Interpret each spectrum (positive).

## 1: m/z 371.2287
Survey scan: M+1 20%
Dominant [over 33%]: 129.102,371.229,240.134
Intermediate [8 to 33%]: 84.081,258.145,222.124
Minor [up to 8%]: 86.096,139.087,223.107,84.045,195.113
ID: Composition C17H31N4O5+; not identified further. Confidence 1.00. RT 235 s. CE 32.
Peaks:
371.229 = C17H31N4O5+ (precursor)
258.145 = C11H20N3O4+
240.134 = C11H18N3O3+
223.107 = C11H15N2O3+
222.124 = C11H16N3O2+
139.087 = C7H11N2O+
129.102 = C6H13N2O+
86.096 = C5H12N+
84.081 = C5H10N+

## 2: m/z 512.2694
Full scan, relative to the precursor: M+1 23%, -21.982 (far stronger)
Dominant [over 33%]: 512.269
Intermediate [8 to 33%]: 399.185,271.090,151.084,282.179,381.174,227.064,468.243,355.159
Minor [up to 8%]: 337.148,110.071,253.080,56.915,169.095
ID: Likely formula C21H39N5O8 ([M+Na]+, ion C21H39N5NaO8+). Confidence 0.99. RT 235 s. CE 32.
Peaks:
512.269 = C21H39N5NaO8+ (precursor)
468.243 = C19H35N5NaO7+
399.185 = C15H28N4NaO7+
381.174 = C15H26N4NaO6+
355.159 = C13H24N4NaO6+
337.148 = C13H22N4NaO5+
282.179 = C12H25N3NaO3+
271.090 = C9H16N2NaO6+
253.080 = C9H14N2NaO5+
227.064 = C7H12N2NaO5+
169.095 = C6H14N2NaO2+
151.084 = C6H12N2NaO+
110.071 = C5H8N3+

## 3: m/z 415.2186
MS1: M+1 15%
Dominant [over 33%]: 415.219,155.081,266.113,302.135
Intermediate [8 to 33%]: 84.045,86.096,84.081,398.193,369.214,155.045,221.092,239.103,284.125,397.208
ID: Composition C18H31N4O7+; not identified further. Confidence 1.00. RT 235 s. CE 32.
Peaks:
415.219 = C18H31N4O7+ (precursor)
398.193 = C18H28N3O7+
397.208 = C18H29N4O6+
369.214 = C17H29N4O5+
302.135 = C12H20N3O6+
284.125 = C12H18N3O5+
266.113 = C12H16N3O4+
239.103 = C11H15N2O4+
221.092 = C11H13N2O3+
155.081 = C7H11N2O2+
155.045 = C6H7N2O3+
86.096 = C5H12N+
84.081 = C5H10N+
84.045 = C4H6NO+

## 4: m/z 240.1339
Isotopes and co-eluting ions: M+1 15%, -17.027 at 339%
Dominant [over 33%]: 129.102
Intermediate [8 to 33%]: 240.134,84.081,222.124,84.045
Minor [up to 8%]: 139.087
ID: Composition C11H18N3O3+; not identified further. Confidence 0.91. RT 235 s. CE 32.
Peaks:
240.134 = C11H18N3O3+ (precursor)
222.124 = C11H16N3O2+
129.102 = C6H13N2O+
84.081 = C5H10N+
84.045 = C4H6NO+

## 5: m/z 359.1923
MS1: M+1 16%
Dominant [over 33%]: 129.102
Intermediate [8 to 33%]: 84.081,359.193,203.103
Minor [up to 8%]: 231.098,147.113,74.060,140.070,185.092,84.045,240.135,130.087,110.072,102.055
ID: Composition C15H27N4O6+; not identified further. Confidence 0.97. RT 235 s. CE 32.
Peaks:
359.193 = C15H27N4O6+ (precursor)
240.135 = C11H18N3O3+
231.098 = C9H15N2O5+
203.103 = C8H15N2O4+
185.092 = C8H13N2O3+
147.113 = C6H15N2O2+
140.070 = C7H10NO2+
130.087 = C6H12NO2+
129.102 = C6H13N2O+
84.081 = C5H10N+
84.045 = C4H6NO+
74.060 = C3H8NO+

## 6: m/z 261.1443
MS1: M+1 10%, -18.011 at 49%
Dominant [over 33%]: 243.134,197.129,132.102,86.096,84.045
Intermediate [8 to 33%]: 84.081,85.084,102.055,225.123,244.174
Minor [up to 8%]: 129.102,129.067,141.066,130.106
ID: Likely formula C11H20N2O5 ([M+H]+, ion C11H21N2O5+). Likely class: Carboxylic acids and derivatives. Confidence 0.95. RT 235 s. CE 32.
Peaks:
243.134 = C11H19N2O4+
225.123 = C11H17N2O3+
197.129 = C10H17N2O2+
141.066 = C6H9N2O2+
132.102 = C6H14NO2+
129.102 = C6H13N2O+
129.067 = C5H9N2O2+
102.055 = C4H8NO2+
86.096 = C5H12N+
84.081 = C5H10N+
84.045 = C4H6NO+
Candidates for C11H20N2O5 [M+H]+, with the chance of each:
Glu-Leu, CC(C)CC(NC(=O)C(N)CCC(=O)O)C(=O)O, p=50%
glutamylisoleucine, CCC(C)C(NC(=O)C(N)CCC(=O)O)C(=O)O, p=4%
other, p=46%

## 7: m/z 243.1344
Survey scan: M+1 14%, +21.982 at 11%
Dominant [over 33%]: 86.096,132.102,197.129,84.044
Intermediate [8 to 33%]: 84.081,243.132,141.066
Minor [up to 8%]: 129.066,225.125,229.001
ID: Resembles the [M+H]+ spectrum of Pyroglutamylvaline (CC(C)C(NC(=O)C1CCC(=O)N1)C(=O)O, m/z 229.1183); the precursor differs by +CH2. So [M+H]+ of C11H18N2O4. Most simply one more CH2 (methylated form or homolog), position undetermined. The link is tentative. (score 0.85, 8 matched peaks) Possibly an in-source product of scan 6. RT 236 s. CE 32.
Peaks:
243.132 = C11H19N2O4+ (precursor)
197.129 = C10H17N2O2+
132.102 = C6H14NO2+
129.066 = C5H9N2O2+
86.096 = C5H12N+
84.081 = C5H10N+
84.044 = C4H6NO+

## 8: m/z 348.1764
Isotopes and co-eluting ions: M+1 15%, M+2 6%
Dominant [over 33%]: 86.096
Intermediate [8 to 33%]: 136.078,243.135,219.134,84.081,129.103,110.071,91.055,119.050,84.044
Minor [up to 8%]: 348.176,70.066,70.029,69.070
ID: Likely formula C14H25N3O7 ([M+H]+, ion C14H26N3O7+). Confidence 0.97. RT 239 s. CE 32.
Peaks:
348.176 = C14H26N3O7+ (precursor)
243.135 = C11H19N2O4+
219.134 = C9H19N2O4+
129.103 = C6H13N2O+
119.050 = C8H7O+
110.071 = C5H8N3+
91.055 = C7H7+
86.096 = C5H12N+
84.081 = C5H10N+
84.044 = C4H6NO+
70.066 = C4H8N+
Candidates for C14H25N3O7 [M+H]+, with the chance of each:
CC(C)CC(NC(=O)CCC(N)C(=O)O)C(=O)NC(CO)C(=O)O, p=8%
Ile-Glu-Ser, CCC(C)C(N)C(=O)NC(CCC(=O)O)C(=O)NC(CO)C(=O)O, p=4%
CCC(C)C(NC(=O)CCC(N)C(=O)O)C(=O)NC(CO)C(=O)O (in silico), p=4%
other, p=84%

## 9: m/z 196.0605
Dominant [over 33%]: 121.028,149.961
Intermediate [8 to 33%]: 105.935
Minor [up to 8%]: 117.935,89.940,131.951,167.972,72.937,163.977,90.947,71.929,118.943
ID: Composition C9H10NO4+; not identified further. Confidence 1.00. RT 240 s. CE 32.
Peaks:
121.028 = C7H5O2+

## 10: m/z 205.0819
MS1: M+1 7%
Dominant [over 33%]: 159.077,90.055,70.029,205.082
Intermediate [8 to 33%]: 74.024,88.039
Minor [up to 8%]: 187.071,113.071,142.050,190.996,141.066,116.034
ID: Composition C7H13N2O5+; not identified further. Confidence 1.00. RT 240 s. CE 32.
Peaks:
205.082 = C7H13N2O5+ (precursor)
187.071 = C7H11N2O4+
159.077 = C6H11N2O3+
142.050 = C6H8NO3+
113.071 = C5H9N2O+
90.055 = C3H8NO2+
88.039 = C3H6NO2+
74.024 = C2H4NO2+
70.029 = C3H4NO+

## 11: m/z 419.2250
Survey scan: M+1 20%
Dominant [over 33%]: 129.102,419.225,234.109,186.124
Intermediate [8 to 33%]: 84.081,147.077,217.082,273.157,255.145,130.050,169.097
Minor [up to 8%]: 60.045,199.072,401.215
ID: Likely formula C16H30N6O7 ([M+H]+, ion C16H31N6O7+). Likely class: Polypeptides. Confidence 1.00. RT 243 s. CE 32.
Peaks:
419.225 = C16H31N6O7+ (precursor)
401.215 = C16H29N6O6+
255.145 = C11H19N4O3+
234.109 = C8H16N3O5+
217.082 = C8H13N2O5+
199.072 = C8H11N2O4+
186.124 = C8H16N3O2+
169.097 = C8H13N2O2+
147.077 = C5H11N2O3+
130.050 = C5H8NO3+
129.102 = C6H13N2O+
84.081 = C5H10N+
60.045 = C2H6NO+
Candidates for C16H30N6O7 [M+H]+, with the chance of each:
NCCCCC(NC(=O)CN)C(=O)NC(CO)C(=O)NC(CCC(N)=O)C(=O)O (in silico), p=18%
other, p=82%

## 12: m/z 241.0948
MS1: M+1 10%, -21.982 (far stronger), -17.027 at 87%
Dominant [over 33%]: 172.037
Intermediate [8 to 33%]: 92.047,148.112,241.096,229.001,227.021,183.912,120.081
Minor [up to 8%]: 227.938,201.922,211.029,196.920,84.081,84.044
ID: Composition C12H14N2NaO2+; not identified further. This ion alone may not settle the call. Confidence 0.95. RT 244 s. CE 32.
Peaks:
241.096 = C12H14N2NaO2+ (precursor)
172.037 = C8H7NNaO2+
148.112 = C10H14N+
120.081 = C8H10N+
92.047 = C4H7NNa+

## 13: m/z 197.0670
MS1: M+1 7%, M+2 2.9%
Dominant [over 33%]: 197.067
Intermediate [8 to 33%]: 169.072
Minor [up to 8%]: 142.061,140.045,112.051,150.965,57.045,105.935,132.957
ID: C7H8N4O3, seen as [M+H]+. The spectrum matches 1,3-dimethyluric acid, Cn1c(=O)c2nc(O)[nH]c2n(C)c1=O (MSI level 2). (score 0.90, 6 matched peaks). RT 249 s. CE 32.
Peaks:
197.067 = C7H9N4O3+ (precursor)
169.072 = C6H9N4O2+
142.061 = C5H8N3O2+
140.045 = C5H6N3O2+
112.051 = C4H6N3O+
57.045 = C2H5N2+

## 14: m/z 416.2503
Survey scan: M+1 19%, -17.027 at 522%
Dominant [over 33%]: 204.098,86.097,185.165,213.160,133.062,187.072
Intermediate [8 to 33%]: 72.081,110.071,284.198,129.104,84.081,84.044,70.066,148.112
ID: Likely formula C18H33N5O6 ([M+H]+, ion C18H34N5O6+). Likely class: Polypeptides. Confidence 0.97. RT 249 s. CE 32.
Peaks:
284.198 = C14H26N3O3+
213.160 = C11H21N2O2+
204.098 = C7H14N3O4+
187.072 = C7H11N2O4+
185.165 = C10H21N2O+
148.112 = C10H14N+
133.062 = C4H9N2O3+
110.071 = C5H8N3+
86.097 = C5H12N+
84.081 = C5H10N+
84.044 = C4H6NO+
72.081 = C4H10N+
70.066 = C4H8N+

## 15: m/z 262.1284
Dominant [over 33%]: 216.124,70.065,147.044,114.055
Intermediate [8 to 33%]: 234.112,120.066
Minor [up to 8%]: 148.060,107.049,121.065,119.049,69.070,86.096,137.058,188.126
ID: Likely formula C11H19NO6 ([M+H]+, ion C11H20NO6+). Likely class: Carboxylic acids and derivatives. Confidence 0.96. RT 250 s. CE 32.
Peaks:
216.124 = C10H18NO4+
148.060 = C5H10NO4+
147.044 = C9H7O2+
121.065 = C8H9O+
120.066 = C4H10NO3+
119.049 = C8H7O+
114.055 = C5H8NO2+
107.049 = C7H7O+
70.065 = C4H8N+
69.070 = C5H9+

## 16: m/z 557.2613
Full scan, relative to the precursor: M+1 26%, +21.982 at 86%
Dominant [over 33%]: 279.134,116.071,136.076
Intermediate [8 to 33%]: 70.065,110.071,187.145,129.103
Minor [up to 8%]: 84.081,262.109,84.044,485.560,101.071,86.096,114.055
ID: Composition C28H37N4O8+; not identified further. Likely class: Carboxylic acids and derivatives. Confidence 0.99. RT 251 s. CE 32.
Peaks:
279.134 = C14H19N2O4+
187.145 = C9H19N2O2+
136.076 = C8H10NO+
129.103 = C6H13N2O+
116.071 = C5H10NO2+
110.071 = C5H8N3+
101.071 = C4H9N2O+
84.081 = C5H10N+
84.044 = C4H6NO+
70.065 = C4H8N+

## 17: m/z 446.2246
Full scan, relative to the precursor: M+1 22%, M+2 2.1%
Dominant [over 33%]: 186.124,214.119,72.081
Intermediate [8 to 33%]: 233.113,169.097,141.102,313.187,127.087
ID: Likely formula C18H31N5O8 ([M+H]+, ion C18H32N5O8+). Likely class: Polypeptides. Confidence 1.00. RT 251 s. CE 32.
Peaks:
233.113 = C9H17N2O5+
214.119 = C9H16N3O3+
186.124 = C8H16N3O2+
169.097 = C8H13N2O2+
141.102 = C7H13N2O+
127.087 = C6H11N2O+
72.081 = C4H10N+
Candidates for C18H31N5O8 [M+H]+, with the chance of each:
CC(C)C(NC(=O)C(N)CC(N)=O)C(=O)NC(C(=O)NC(CC(=O)O)C(=O)O)C(C)C (in silico), p=16%
other, p=84%

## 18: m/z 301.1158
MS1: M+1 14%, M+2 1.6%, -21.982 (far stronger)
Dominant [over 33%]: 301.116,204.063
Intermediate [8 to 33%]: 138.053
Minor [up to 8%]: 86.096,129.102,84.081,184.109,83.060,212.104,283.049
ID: Likely formula C14H18N2O4 ([M+Na]+, ion C14H18N2NaO4+). Confidence 0.99. RT 252 s. CE 32.
Peaks:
301.116 = C14H18N2NaO4+ (precursor)
204.063 = C9H11NNaO3+
138.053 = C5H9NNaO2+
129.102 = C6H13N2O+
86.096 = C5H12N+
84.081 = C5H10N+
Candidates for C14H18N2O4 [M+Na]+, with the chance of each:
prolyltyrosine, O=C(O)C(Cc1ccc(O)cc1)NC(=O)C1CCCN1, p=18%
tyrosyl-proline, NC(Cc1ccc(O)cc1)C(=O)N1CCCC1C(=O)O, p=4%
other, p=78%

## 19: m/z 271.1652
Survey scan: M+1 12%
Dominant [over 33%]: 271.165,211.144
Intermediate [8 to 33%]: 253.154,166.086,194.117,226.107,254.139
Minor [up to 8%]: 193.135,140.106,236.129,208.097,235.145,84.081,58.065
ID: Composition C13H23N2O4+; not identified further. Confidence 0.96. RT 253 s. CE 32.
Peaks:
271.165 = C13H23N2O4+ (precursor)
254.139 = C13H20NO4+
253.154 = C13H21N2O3+
236.129 = C13H18NO3+
235.145 = C13H19N2O2+
226.107 = C11H16NO4+
211.144 = C11H19N2O2+
208.097 = C11H14NO3+
194.117 = C11H16NO2+
193.135 = C11H17N2O+
166.086 = C9H12NO2+
140.106 = C8H14NO+
84.081 = C5H10N+
58.065 = C3H8N+

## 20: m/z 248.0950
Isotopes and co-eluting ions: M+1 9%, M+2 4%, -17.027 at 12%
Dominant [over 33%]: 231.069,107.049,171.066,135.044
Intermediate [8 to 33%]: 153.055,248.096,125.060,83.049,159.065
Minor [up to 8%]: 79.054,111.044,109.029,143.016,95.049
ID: Composition C10H18NO4S+; not identified further. Confidence 0.99. RT 254 s. CE 32.
Peaks:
248.096 = C10H18NO4S+ (precursor)
231.069 = C10H15O4S+
171.066 = C8H11O4+
159.065 = C7H11O4+
153.055 = C8H9O3+
143.016 = C6H7O2S+
135.044 = C8H7O2+
125.060 = C7H9O2+
111.044 = C6H7O2+
109.029 = C6H5O2+
107.049 = C7H7O+
95.049 = C6H7O+
83.049 = C5H7O+
79.054 = C6H7+

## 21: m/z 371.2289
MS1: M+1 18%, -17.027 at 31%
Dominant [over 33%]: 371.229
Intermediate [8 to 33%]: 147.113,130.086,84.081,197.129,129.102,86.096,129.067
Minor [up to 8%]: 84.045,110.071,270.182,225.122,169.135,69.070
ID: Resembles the [M+H]+ spectrum of PyroGlu-Pro-Lys (NCCCCC(NC(=O)C1CCCN1C(=O)C1CCC(=O)N1)C(=O)O, m/z 355.1976); the precursor differs by +CH4. Formula C17H30N4O5, [M+H]+. Treat the relationship as a lead only. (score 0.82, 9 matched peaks). RT 256 s. CE 32.
Peaks:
371.229 = C17H31N4O5+ (precursor)
197.129 = C10H17N2O2+
147.113 = C6H15N2O2+
130.086 = C6H12NO2+
129.102 = C6H13N2O+
86.096 = C5H12N+
84.081 = C5H10N+
84.045 = C4H6NO+

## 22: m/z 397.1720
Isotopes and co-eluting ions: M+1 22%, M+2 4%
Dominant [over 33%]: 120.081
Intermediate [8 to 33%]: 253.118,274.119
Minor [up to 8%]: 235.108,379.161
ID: Likely formula C17H24N4O7 ([M+H]+, ion C17H25N4O7+). Confidence 1.00. RT 256 s. CE 32.
Peaks:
274.119 = C14H16N3O3+
253.118 = C12H17N2O4+
235.108 = C12H15N2O3+
120.081 = C8H10N+
Candidates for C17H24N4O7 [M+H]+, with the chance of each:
NCC(=O)NC(CO)C(=O)NC(Cc1ccccc1)C(=O)NC(CO)C(=O)O (in silico), p=22%
other, p=78%

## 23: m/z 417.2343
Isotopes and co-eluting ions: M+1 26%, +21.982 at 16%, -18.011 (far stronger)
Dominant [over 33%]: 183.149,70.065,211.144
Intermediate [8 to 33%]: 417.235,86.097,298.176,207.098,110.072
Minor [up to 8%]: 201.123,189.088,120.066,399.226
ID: Likely formula C18H32N4O7 ([M+H]+, ion C18H33N4O7+). Likely class: Polypeptides. Confidence 1.00. RT 259 s. CE 32.
Peaks:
417.235 = C18H33N4O7+ (precursor)
298.176 = C14H24N3O4+
211.144 = C11H19N2O2+
207.098 = C7H15N2O5+
201.123 = C9H17N2O3+
189.088 = C7H13N2O4+
183.149 = C10H19N2O+
110.072 = C5H8N3+
86.097 = C5H12N+
70.065 = C4H8N+
Candidates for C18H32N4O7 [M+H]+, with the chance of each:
CC(C)CC(NC(=O)C1CCCN1)C(=O)NC(CO)C(=O)NC(C(=O)O)C(C)O (in silico), p=12%
CCC(C)C(NC(=O)C1CCCN1)C(=O)NC(CO)C(=O)NC(C(=O)O)C(C)O (in silico), p=6%
other, p=82%

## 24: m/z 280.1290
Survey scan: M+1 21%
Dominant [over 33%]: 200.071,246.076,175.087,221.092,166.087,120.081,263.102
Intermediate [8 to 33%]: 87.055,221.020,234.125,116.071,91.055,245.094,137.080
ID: Putatively asparaginyl-phenylalanine (C13H17N3O4, [M+H]+): NC(=O)CC(N)C(=O)NC(Cc1ccccc1)C(=O)O. Class: Carboxylic acids and derivatives. RT 259 s. CE 32.
Peaks:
263.102 = C13H15N2O4+
221.092 = C11H13N2O3+ (piece *C(N)C(=O)NC(Cc1ccccc1)C(=O)O)
200.071 = C12H10NO2+
175.087 = C10H11N2O+
166.087 = C9H12NO2+ (piece *NC(Cc1ccccc1)C(=O)O)
120.081 = C8H10N+ phenylalanine immonium
91.055 = C7H7+ benzyl/tropylium
87.055 = C3H7N2O+

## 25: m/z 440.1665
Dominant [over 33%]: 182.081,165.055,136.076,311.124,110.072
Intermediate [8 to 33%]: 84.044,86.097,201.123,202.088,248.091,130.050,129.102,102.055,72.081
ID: Likely formula C19H25N3O9 ([M+H]+, ion C19H26N3O9+). Confidence 0.96. RT 259 s. CE 32.
Peaks:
311.124 = C14H19N2O6+
248.091 = C13H14NO4+
201.123 = C9H17N2O3+
182.081 = C9H12NO3+
165.055 = C9H9O3+
136.076 = C8H10NO+
130.050 = C5H8NO3+
129.102 = C6H13N2O+
110.072 = C5H8N3+
102.055 = C4H8NO2+
86.097 = C5H12N+
84.044 = C4H6NO+
72.081 = C4H10N+
Candidates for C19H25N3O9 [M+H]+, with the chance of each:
NC(CCC(=O)NC(CCC(=O)NC(Cc1ccc(O)cc1)C(=O)O)C(=O)O)C(=O)O (in silico), p=15%
NC(CCC(=O)NC(CCC(=O)O)C(=O)NC(Cc1ccc(O)cc1)C(=O)O)C(=O)O (in silico), p=3%
other, p=82%

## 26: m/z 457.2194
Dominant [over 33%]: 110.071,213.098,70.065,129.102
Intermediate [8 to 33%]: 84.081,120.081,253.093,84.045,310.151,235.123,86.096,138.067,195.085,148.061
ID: Likely formula C22H28N6O5 ([M+H]+, ion C22H29N6O5+). Likely class: Polypeptides. Confidence 0.99. RT 260 s. CE 32.
Peaks:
310.151 = C13H20N5O4+
253.093 = C10H13N4O4+
235.123 = C16H15N2+
213.098 = C8H13N4O3+
148.061 = C5H10NO4+
138.067 = C6H8N3O+
129.102 = C6H13N2O+
120.081 = C8H10N+
110.071 = C5H8N3+
86.096 = C5H12N+
84.081 = C5H10N+
84.045 = C4H6NO+
70.065 = C4H8N+
Candidates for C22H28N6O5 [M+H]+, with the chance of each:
NC(Cc1ccccc1)C(=O)N1CCCC1C(=O)NC(Cc1cnc[nH]1)C(=O)NCC(=O)O (in silico), p=22%
other, p=78%

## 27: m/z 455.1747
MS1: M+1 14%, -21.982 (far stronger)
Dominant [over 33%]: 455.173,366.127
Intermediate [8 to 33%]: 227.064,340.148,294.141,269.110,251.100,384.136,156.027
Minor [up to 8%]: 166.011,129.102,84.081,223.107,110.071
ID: Likely formula C17H28N4O9 ([M+Na]+, ion C17H28N4NaO9+). Likely class: Polypeptides. Confidence 1.00. RT 261 s. CE 32.
Peaks:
455.173 = C17H28N4NaO9+ (precursor)
366.127 = C14H21N3NaO7+
340.148 = C13H23N3NaO6+
251.100 = C10H16N2NaO4+
227.064 = C7H12N2NaO5+
166.011 = C5H5NNaO4+
156.027 = C4H7NNaO4+
129.102 = C6H13N2O+
110.071 = C5H8N3+
84.081 = C5H10N+
Candidates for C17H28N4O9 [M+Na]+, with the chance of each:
CC(C)CC(NC(=O)C(N)CC(=O)O)C(=O)NC(CC(=O)O)C(=O)NC(C)C(=O)O (in silico), p=10%
other, p=90%

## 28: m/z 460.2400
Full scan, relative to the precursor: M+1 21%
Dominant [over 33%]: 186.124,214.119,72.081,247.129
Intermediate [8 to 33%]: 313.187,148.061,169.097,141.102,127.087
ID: Likely formula C19H33N5O8 ([M+H]+, ion C19H34N5O8+). Likely class: Polypeptides. Confidence 1.00. RT 262 s. CE 32.
Peaks:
247.129 = C10H19N2O5+
214.119 = C9H16N3O3+
186.124 = C8H16N3O2+
169.097 = C8H13N2O2+
148.061 = C5H10NO4+
141.102 = C7H13N2O+
127.087 = C6H11N2O+
72.081 = C4H10N+
Candidates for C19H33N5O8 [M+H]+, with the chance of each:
CC(C)C(NC(=O)C(N)CC(N)=O)C(=O)NC(C(=O)NC(CCC(=O)O)C(=O)O)C(C)C (in silico), p=19%
other, p=81%

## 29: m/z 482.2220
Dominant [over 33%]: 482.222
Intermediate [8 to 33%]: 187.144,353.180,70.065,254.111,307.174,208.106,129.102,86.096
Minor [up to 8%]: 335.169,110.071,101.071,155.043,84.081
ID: Likely formula C19H33N5O8 ([M+Na]+, ion C19H33N5NaO8+). Confidence 0.99. RT 262 s. CE 32.
Peaks:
482.222 = C19H33N5NaO8+ (precursor)
353.180 = C14H26N4NaO5+
307.174 = C13H24N4NaO3+
254.111 = C9H17N3NaO4+
208.106 = C8H15N3NaO2+
187.144 = C9H19N2O2+
155.043 = C4H8N2NaO3+
129.102 = C6H13N2O+
110.071 = C5H8N3+
101.071 = C4H9N2O+
86.096 = C5H12N+
84.081 = C5H10N+
70.065 = C4H8N+
Candidates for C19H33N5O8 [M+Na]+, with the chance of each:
CC(C)C(NC(=O)C(N)CC(N)=O)C(=O)NC(C(=O)NC(CCC(=O)O)C(=O)O)C(C)C (in silico), p=18%
other, p=82%

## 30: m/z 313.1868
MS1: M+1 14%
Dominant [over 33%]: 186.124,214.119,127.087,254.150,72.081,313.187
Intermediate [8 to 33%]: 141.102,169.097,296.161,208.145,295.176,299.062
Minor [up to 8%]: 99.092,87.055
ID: Composition C14H25N4O4+; not identified further. Possibly formed in the source. Confidence 0.99. RT 263 s. CE 32.
Peaks:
313.187 = C14H25N4O4+ (precursor)
296.161 = C14H22N3O4+
295.176 = C14H23N4O3+
254.150 = C12H20N3O3+
214.119 = C9H16N3O3+
208.145 = C11H18N3O+
186.124 = C8H16N3O2+
169.097 = C8H13N2O2+
141.102 = C7H13N2O+
127.087 = C6H11N2O+
99.092 = C5H11N2+
72.081 = C4H10N+

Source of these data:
Organism: Homo sapiens
MS platform: Thermo Q Exactive HF-X Orbitrap
Study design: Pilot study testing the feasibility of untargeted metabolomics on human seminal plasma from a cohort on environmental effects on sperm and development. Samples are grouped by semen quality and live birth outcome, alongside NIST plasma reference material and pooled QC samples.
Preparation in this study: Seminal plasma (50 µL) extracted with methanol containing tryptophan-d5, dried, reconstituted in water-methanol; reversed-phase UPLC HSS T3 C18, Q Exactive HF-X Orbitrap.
Material: seminal plasma
Birth outcome: Live birth
Clinical group: low semen quality
Dataset: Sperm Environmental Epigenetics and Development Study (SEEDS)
